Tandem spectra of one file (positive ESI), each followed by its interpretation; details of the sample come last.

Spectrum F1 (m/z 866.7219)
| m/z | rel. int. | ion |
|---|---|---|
| 107.0877 | 8 |  |
| 109.1024 | 9 | C8H13+ |
| 121.1034 | 9 |  |
| 217.1849 | 33 |  |
| 261.2164 | 28 |  |
| 569.4364 | 9 |  |
| 569.4524 | 20 | C37H61O4+ |
| 570.4740 | 16 | C33H64NO6+ |
| 571.4732 | 100 | C37H63O4+ |
| 572.4738 | 58 |  |
| 573.4899 | 11 | C37H65O4+ |
| 595.4601 | 18 |  |
| 595.4887 | 8 | C36H67O6+ |
| 596.4786 | 22 |  |
| 597.4752 | 15 |  |
| 597.5037 | 12 | C36H69O6+ |
| 598.4813 | 17 | C38H64NO4+ |
| 599.4926 | 11 |  |
| 600.5060 | 24 |  |
| 727.5726 | 8 |  |
| 849.6708 | 9 |  |
| 866.7285 | 56 | precursor |
ID: Ion C55H96NO6+, likely [M+NH4]+ of C55H92O6; structure open. Likely class: Glycerolipids. Retention 442 s. Energy setting: 20.

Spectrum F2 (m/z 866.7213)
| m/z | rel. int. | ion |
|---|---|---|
| 133.1026 | 11 | C10H13+ |
| 145.1059 | 33 |  |
| 219.2186 | 8 |  |
| 237.2201 | 5 | C16H29O+ |
| 259.2013 | 6 |  |
| 335.2714 | 6 | C25H35+ |
| 569.4626 | 38 |  |
| 571.4734 | 100 | C37H63O4+ |
| 572.4691 | 38 | C36H62NO4+ |
| 573.4871 | 9 | C37H65O4+ |
| 589.4564 | 9 |  |
| 595.4598 | 24 |  |
| 595.4888 | 9 | C36H67O6+ |
| 596.4765 | 16 |  |
| 597.4760 | 25 |  |
| 598.4832 | 10 | C38H64NO4+ |
| 599.4911 | 18 |  |
| 600.5104 | 6 |  |
| 849.6820 | 5 |  |
| 849.7202 | 12 |  |
| 851.7119 | 8 |  |
| 866.7289 | 16 | precursor |
ID: Ion formula C55H96NO6+; adduct and structure open. Likely class: Glycerolipids. Retention 443 s. Energy setting: 20.

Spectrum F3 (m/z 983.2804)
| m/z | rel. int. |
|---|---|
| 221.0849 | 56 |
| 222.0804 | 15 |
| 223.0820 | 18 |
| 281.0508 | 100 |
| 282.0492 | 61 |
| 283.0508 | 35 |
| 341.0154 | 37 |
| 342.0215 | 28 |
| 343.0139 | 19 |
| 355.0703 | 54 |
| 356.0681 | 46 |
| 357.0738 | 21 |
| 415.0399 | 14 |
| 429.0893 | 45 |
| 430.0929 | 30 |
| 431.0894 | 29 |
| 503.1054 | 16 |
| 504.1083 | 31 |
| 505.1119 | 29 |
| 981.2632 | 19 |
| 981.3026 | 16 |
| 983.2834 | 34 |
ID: Unassigned. Retention 439 s. Energy setting: 20.

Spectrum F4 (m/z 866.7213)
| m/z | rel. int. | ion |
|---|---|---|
| 107.0904 | 21 |  |
| 135.1168 | 23 | C10H15+ |
| 149.1359 | 35 |  |
| 151.1473 | 16 | C11H19+ |
| 231.2036 | 38 |  |
| 237.2218 | 24 | C16H29O+ |
| 261.2192 | 45 | C18H29O+ |
| 317.2534 | 19 |  |
| 569.4287 | 26 |  |
| 570.4766 | 19 | C33H64NO6+ |
| 571.4567 | 46 |  |
| 571.4771 | 100 | C37H63O4+ |
| 572.4551 | 26 |  |
| 572.4787 | 20 |  |
| 595.4806 | 50 |  |
| 596.4853 | 18 |  |
| 597.4840 | 76 | C39H65O4+ |
| 599.5192 | 27 | C36H71O6+ |
| 849.6682 | 19 |  |
| 849.7134 | 27 |  |
| 850.6837 | 25 | C54H92NO6+ loss of CH4 |
| 866.7249 | 38 | precursor |
ID: Ion formula C55H96NO6+; adduct and structure open. Likely class: Glycerolipids. Retention 443 s. Energy setting: 20.

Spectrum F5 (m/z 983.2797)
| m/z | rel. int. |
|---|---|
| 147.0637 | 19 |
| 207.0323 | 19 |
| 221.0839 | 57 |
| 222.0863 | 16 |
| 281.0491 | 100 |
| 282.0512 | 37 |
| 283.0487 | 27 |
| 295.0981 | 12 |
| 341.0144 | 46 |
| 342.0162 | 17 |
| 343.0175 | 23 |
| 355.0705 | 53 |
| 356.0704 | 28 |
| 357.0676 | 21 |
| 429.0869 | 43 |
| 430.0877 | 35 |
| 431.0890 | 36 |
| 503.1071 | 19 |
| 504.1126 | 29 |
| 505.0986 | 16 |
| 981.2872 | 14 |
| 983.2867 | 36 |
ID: No annotation. Retention 439 s. Energy setting: 20.

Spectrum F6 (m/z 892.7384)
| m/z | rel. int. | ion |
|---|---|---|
| 107.0891 | 7 |  |
| 110.1021 | 4 |  |
| 121.1008 | 7 | C9H13+ |
| 135.1187 | 8 |  |
| 187.1535 | 5 |  |
| 243.2108 | 6 | C18H27+ |
| 261.2162 | 7 |  |
| 310.2541 | 4 | C22H32N+ |
| 321.2710 | 6 |  |
| 335.2471 | 6 |  |
| 595.4761 | 52 | C39H63O4+ |
| 596.4635 | 5 | C38H62NO4+ |
| 597.4846 | 100 | C39H65O4+ |
| 598.4891 | 44 |  |
| 599.4893 | 8 |  |
| 857.7089 | 11 | C57H93O5+ loss of H2O + NH3 |
| 875.7214 | 11 | C57H95O6+ loss of NH3 |
| 876.7185 | 4 |  |
| 884.9666 | 6 |  |
| 892.7339 | 26 | precursor |
ID: Ion formula C57H98NO6+; adduct and structure open. Likely class: Glycerolipids. Retention 443 s. Energy setting: 20.

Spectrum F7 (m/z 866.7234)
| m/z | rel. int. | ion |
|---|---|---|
| 121.0974 | 11 |  |
| 123.1134 | 11 |  |
| 135.1195 | 17 |  |
| 149.1286 | 20 |  |
| 175.1446 | 8 |  |
| 189.1705 | 11 |  |
| 261.2217 | 18 | C18H29O+ |
| 292.2718 | 11 |  |
| 317.2506 | 13 | C21H33O2+ |
| 569.4584 | 35 | C37H61O4+ |
| 570.4500 | 10 | C36H60NO4+ |
| 570.4700 | 8 | C33H64NO6+ |
| 571.4761 | 100 | C37H63O4+ |
| 572.4724 | 38 | C36H62NO4+ |
| 573.4971 | 10 |  |
| 595.4686 | 45 | C39H63O4+ |
| 596.4833 | 11 | C35H66NO6+ |
| 597.4575 | 8 | C38H61O5+ |
| 597.4849 | 17 | C39H65O4+ |
| 849.6641 | 13 |  |
| 849.7136 | 8 |  |
| 850.6903 | 23 | C54H92NO6+ loss of CH4 |
ID: Ion formula C55H96NO6+; adduct and structure open. Likely class: Glycerolipids. Retention 442 s. Energy setting: 20.

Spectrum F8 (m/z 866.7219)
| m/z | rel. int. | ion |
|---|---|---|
| 107.0824 | 7 |  |
| 119.0864 | 7 | C9H11+ |
| 121.1041 | 7 |  |
| 135.1207 | 6 |  |
| 147.1098 | 29 |  |
| 149.1330 | 12 | C11H17+ |
| 231.1647 | 5 |  |
| 261.2190 | 16 | C18H29O+ |
| 569.4575 | 20 | C37H61O4+ |
| 570.4297 | 13 |  |
| 570.4547 | 14 | C36H60NO4+ |
| 570.4709 | 8 | C33H64NO6+ |
| 571.4731 | 100 | C37H63O4+ |
| 572.4749 | 31 |  |
| 573.4580 | 5 |  |
| 573.4886 | 8 | C37H65O4+ |
| 595.4646 | 16 |  |
| 595.4908 | 10 | C36H67O6+ |
| 596.4742 | 14 |  |
| 597.4903 | 51 | C39H65O4+ |
| 849.7037 | 25 | C55H93O6+ loss of NH3 |
| 850.6984 | 8 | C54H92NO6+ loss of CH4 |
ID: Lipid: TG 52:7 (C55H92O6, [M+NH4]+). Sum composition; the individual chains are not resolved. Retention 442 s. Energy setting: 20.

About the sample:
Listed for the study as a whole: Oryza sativa, blank sample, Lactuca sativa var. capitata, Allium cepa
Acquired on: Waters Xevo G2 Q-Tof
Sample metadata: tissue: fruit; organism: Lindera praecox
Title: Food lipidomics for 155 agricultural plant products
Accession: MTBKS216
